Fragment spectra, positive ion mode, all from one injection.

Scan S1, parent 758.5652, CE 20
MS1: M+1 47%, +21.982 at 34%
98.9813:1% / 104.1065:1% / 124.9988:6% = C2H6O4P+ / 184.0724:100% = C5H15NO4P+ / 185.0760:8% / 186.0777:1% / 758.5660:24% = precursor
-> phosphatidylcholine; PC 34:2; C42H80NO8P; [M+H]+. RT 16.5 min.

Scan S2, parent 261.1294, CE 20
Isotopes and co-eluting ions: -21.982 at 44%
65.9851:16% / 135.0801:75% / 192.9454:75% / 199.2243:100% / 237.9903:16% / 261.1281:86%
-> No confident match or formula. RT 16.5 min.

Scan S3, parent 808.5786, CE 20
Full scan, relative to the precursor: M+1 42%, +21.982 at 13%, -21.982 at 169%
124.9983:3% / 133.0985:2% / 135.1168:2% / 146.9808:24% = C2H5NaO4P+ / 184.0723:100% / 185.0757:5% / 599.5012:2% / 603.5336:3% / 623.4962:3% / 625.5138:5% / 625.7033:2% / 626.5200:2% / 626.5792:4% / 627.4478:2% / 627.5226:2% / 652.5992:2% / 721.4658:2% / 747.4855:2% / 748.4859:2% / 749.5122:2% / 750.5103:2% / 776.5907:2% / 780.5514:5% = C42H80NNaO8P+ loss of C2H4 / 782.5479:2% / 804.5438:2% / 806.5632:26% / 806.5989:2% / 808.5756:31% = precursor
-> Composition C44H84NNaO8P+; not identified further. Likely class: Glycerophospholipids. Another ion of the same compound would help confirm this. Confidence 0.98. RT 16.5 min.

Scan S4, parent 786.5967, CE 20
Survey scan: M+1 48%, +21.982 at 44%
86.0947:2% / 124.9987:4% / 184.0721:100% = C5H15NO4P+ / 185.0748:4% / 784.5793:6% / 786.5960:11% = precursor
-> PC 36:2, C44H84NO8P, [M+H]+; phosphatidylcholine by its class-specific fragments. RT 16.5 min.

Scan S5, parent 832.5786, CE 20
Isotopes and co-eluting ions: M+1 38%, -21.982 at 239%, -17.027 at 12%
57.0691:16% = C4H9+ / 89.0571:11% / 142.9480:10% / 146.9812:60% = C2H5NaO4P+ / 184.0726:100% / 185.0743:11% / 542.4884:13% = C34H65NNaO2+ / 543.4924:11% / 628.6007:14% = C42H78NO2+ / 647.4908:12% / 648.5059:14% = C37H72NNaO4P+ / 649.5229:15% / 650.5882:15% / 651.5279:18% / 652.5299:11% / 652.5960:46% = C42H79NNaO2+ / 653.5992:15% / 689.6339:18% / 725.5511:10% / 773.5003:25% / 773.5488:11% / 776.5942:13% / 777.5939:13% / 780.5441:13% / 811.5458:13% / 813.5408:9% / 830.5609:34% / 832.5798:65% = precursor
-> Composition C46H84NNaO8P+; not identified further. Likely class: Glycerophospholipids. Another ion of the same compound would help confirm this. Confidence 0.97. RT 16.5 min.

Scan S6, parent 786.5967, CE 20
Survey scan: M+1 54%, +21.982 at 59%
104.1065:1% / 124.9997:3% / 184.0725:100% = C5H15NO4P+ / 185.0758:8% / 725.5524:1% / 784.5828:6% / 786.5964:14% = precursor
-> PC 36:2, C44H84NO8P, [M+H]+; phosphatidylcholine by its class-specific fragments. RT 16.5 min.

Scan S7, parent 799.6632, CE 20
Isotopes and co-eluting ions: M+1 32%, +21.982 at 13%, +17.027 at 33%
60.0828:2% / 125.0005:2% / 162.9553:2% / 184.0300:2% / 184.0724:100% = C5H15NO4P+ / 185.0771:12% / 185.0963:2% / 186.0786:2% / 360.2841:3% / 497.2200:2% / 526.2881:2% / 542.4941:3% / 569.5041:2% / 619.4517:2% / 629.5454:3% / 630.4620:2% / 725.5340:2% / 738.5035:2% / 758.5607:4% / 760.5781:2% / 780.5557:4% / 781.5491:2% / 782.5683:4% / 784.5627:3% / 797.5128:2% / 797.5455:2% / 797.5641:2% / 799.6662:21% = precursor
-> Level 3: SM 41:2;O2 | C46H91N2O6P | [M+H]+. RT 16.5 min.

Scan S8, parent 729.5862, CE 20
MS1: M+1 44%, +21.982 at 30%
45.0331:1% / 60.0824:2% / 87.1175:1% / 95.0870:2% / 125.0002:2% / 184.0723:100% = C5H15NO4P+ / 185.0753:2% / 185.0983:2% / 186.0755:1% / 225.0705:1% / 425.0055:2% / 487.3618:3% / 555.1602:1% / 727.5671:2% / 729.5853:20% = precursor
-> sphingomyelin; SM 36:2;O2; C41H81N2O6P; [M+H]+. RT 16.5 min.

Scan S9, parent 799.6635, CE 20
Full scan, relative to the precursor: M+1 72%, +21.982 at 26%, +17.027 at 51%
40.9623:2% / 57.0700:3% / 81.0706:3% / 86.0950:2% / 104.1059:3% / 124.9979:4% / 146.9808:2% / 184.0725:100% = C5H15NO4P+ / 185.0735:4% / 186.0772:3% / 210.9754:3% / 263.2468:2% / 280.2604:3% / 465.4453:2% / 568.5038:3% / 626.5916:2% / 655.6176:2% / 758.5691:2% / 764.5532:2% / 780.5458:9% / 781.5500:2% / 782.5696:6% / 783.5731:3% / 784.5659:4% / 784.5841:4% / 797.5285:4% / 797.6179:3% / 799.6649:16% = precursor
-> [M+H]+ of SM 41:2;O2, C46H91N2O6P. Confidence 0.94. RT 16.5 min.

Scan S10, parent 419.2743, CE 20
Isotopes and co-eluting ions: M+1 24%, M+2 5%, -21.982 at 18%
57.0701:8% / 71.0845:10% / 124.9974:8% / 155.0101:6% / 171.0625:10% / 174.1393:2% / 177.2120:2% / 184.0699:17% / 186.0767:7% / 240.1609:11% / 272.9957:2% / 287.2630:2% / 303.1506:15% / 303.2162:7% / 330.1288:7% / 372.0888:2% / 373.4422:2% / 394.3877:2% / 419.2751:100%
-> No annotation. RT 16.5 min.

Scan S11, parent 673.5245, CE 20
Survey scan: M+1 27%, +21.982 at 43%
43.0529:9% / 45.0324:6% = C2H5O+ / 59.0481:8% = C3H7O+ / 74.0652:2% / 86.0976:17% / 124.9988:8% = C2H6O4P+ / 171.1284:2% / 184.0723:100% = C5H15NO4P+ / 185.0787:7% / 226.9488:8% / 250.0096:2% / 305.0208:9% / 315.1078:8% / 432.1723:3% / 438.8882:2% / 497.1786:5% / 655.5123:6% = C37H72N2O5P+ loss of H2O / 656.5145:12% / 671.3950:8% / 671.5038:4% / 671.5898:10% / 673.5254:47% = precursor
-> Level 3: SM 32:2;O2 | C37H73N2O6P | [M+H]+. RT 16.5 min.

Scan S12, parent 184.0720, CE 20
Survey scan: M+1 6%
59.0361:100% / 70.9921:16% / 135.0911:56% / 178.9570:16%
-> Composition C5H15NO4P+; not identified further. May be an in-source fragment. Confidence 0.93. RT 16.4 min.

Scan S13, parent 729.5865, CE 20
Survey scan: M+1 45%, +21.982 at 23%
60.0830:2% / 71.0726:2% / 86.0957:3% / 98.9821:1% / 124.9994:14% = C2H6O4P+ / 184.0726:100% = C5H15NO4P+ / 184.1060:2% / 185.0746:8% / 242.9156:1% / 264.2703:1% / 329.1700:1% / 337.2768:2% / 471.3029:1% / 547.5265:1% / 711.7889:2% / 727.5516:2% / 729.5858:25% = precursor
-> Fragments are those of a sphingomyelin. Mass fits SM 36:2;O2, C41H81N2O6P, as [M+H]+. RT 16.6 min.

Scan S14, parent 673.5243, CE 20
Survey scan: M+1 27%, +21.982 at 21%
95.0859:11% = C7H11+ / 111.0544:2% / 124.9987:16% / 125.0339:2% / 160.1619:2% / 166.0616:11% = C5H13NO3P+ / 184.0721:100% = C5H15NO4P+ / 185.0716:8% / 489.3520:3% / 499.3182:2% / 511.3661:5% / 593.6541:2% / 625.2512:2% / 671.4230:12% / 673.5270:42% = precursor
-> SM 32:2;O2, C37H73N2O6P, [M+H]+; sphingomyelin by its class-specific fragments. RT 16.5 min.

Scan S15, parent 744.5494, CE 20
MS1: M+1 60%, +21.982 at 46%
45.0332:3% / 57.0333:4% / 57.0723:4% / 98.9840:3% / 98.9980:3% / 124.9991:3% / 171.0980:3% / 184.0723:100% = C5H15NO4P+ / 185.0736:9% / 186.0746:3% / 265.2492:4% / 267.2712:3% / 369.3524:2% / 373.1940:2% / 484.2823:3% / 527.5174:2% / 543.4955:3% / 544.4963:2% / 561.3707:2% / 603.5469:3% / 605.5355:2% / 619.2091:2% / 630.4776:2% / 658.8646:2% / 703.5653:2% / 726.4239:2% / 742.5717:5% / 744.5494:9% = precursor
-> Composition C41H79NO8P+; not identified further. Likely class: Glycerophospholipids. Confidence 1.00. RT 16.5 min.

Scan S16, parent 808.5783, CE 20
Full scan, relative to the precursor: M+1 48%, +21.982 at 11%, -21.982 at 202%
67.0543:3% / 79.0537:2% / 86.0962:5% = C5H12N+ / 125.0003:5% = C2H6O4P+ / 146.9813:16% = C2H5NaO4P+ / 175.1471:2% / 184.0724:100% / 338.2711:2% / 597.4843:2% / 602.5174:2% / 603.5340:3% / 604.5359:4% / 623.4991:3% / 624.5088:3% / 625.5143:6% / 625.5677:2% / 626.5803:7% = C40H77NNaO2+ / 627.4535:4% / 627.5853:4% / 629.5464:3% / 747.4789:2% / 750.5283:2% / 751.5186:2% / 780.5464:3% / 781.5479:4% / 782.5673:2% / 806.5618:19% / 808.5776:19% = precursor
-> Composition C44H84NNaO8P+; not identified further. Likely class: Glycerophospholipids. Another ion of the same compound would help confirm this. Confidence 0.94. RT 16.5 min.

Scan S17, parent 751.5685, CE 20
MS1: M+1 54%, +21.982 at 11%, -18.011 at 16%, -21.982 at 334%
109.0990:16% / 122.9230:20% / 125.0002:20% / 146.9812:47% = C2H5NaO4P+ / 146.9914:17% / 184.0727:28% / 274.2571:12% / 276.2301:17% = C18H30NO+ / 292.3033:16% / 336.9430:27% / 361.2694:18% / 392.2925:12% = C27H38NO+ / 465.3907:20% / 487.2779:16% / 540.5101:17% / 542.4869:34% = C34H65NNaO2+ / 558.8123:18% / 568.5037:87% = C36H67NNaO2+ / 569.5070:38% / 570.5679:19% / 589.5296:17% / 692.4864:21% / 723.5407:12% = C39H77N2NaO6P+ loss of C2H4 / 725.5406:16% / 726.5513:18% / 729.5869:12% / 749.5513:14% / 751.5661:100% = precursor
-> [M+Na]+ of SM 36:2;O2, C41H81N2O6P. Another ion of the same compound would help confirm this. Confidence 0.93. RT 16.5 min.

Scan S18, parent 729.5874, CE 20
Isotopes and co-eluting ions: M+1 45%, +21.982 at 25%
60.0818:2% / 86.0964:1% / 104.1053:1% / 124.9990:7% = C2H6O4P+ / 166.0617:3% / 184.0724:100% = C5H15NO4P+ / 185.0769:10% / 204.0863:1% / 237.1598:1% / 265.1636:1% / 359.2142:1% / 454.2987:1% / 653.0484:1% / 701.4075:1% / 715.3065:1% / 727.5587:3% / 729.5878:21% = precursor
-> Fragments are those of a sphingomyelin. Mass fits SM 36:2;O2, C41H81N2O6P, as [M+H]+. RT 16.5 min.

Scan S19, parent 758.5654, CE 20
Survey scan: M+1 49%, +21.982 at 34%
124.9996:4% = C2H6O4P+ / 166.0600:2% / 184.0723:100% = C5H15NO4P+ / 185.0755:2% / 756.5446:1% / 758.5667:21% = precursor
-> PC 34:2, C42H80NO8P, [M+H]+; phosphatidylcholine by its class-specific fragments. RT 16.5 min.

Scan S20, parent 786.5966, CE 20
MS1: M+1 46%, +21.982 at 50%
60.0816:1% / 86.0956:2% / 124.9988:4% = C2H6O4P+ / 184.0724:100% = C5H15NO4P+ / 185.0766:6% / 186.0771:1% / 780.5453:1% / 784.5811:7% / 786.5957:11% = precursor
-> Level 3: PC 36:2 | C44H84NO8P | [M+H]+. Sum composition; the individual chains are not resolved. RT 16.5 min.

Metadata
Sample origin: Homo sapiens
MS platform: Bruker TIMS tof MS
Study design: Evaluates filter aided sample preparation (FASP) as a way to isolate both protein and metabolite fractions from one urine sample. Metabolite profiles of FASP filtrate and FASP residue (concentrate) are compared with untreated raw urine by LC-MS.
Extract: FASP residue (concentrate)
Material: urine
Sample: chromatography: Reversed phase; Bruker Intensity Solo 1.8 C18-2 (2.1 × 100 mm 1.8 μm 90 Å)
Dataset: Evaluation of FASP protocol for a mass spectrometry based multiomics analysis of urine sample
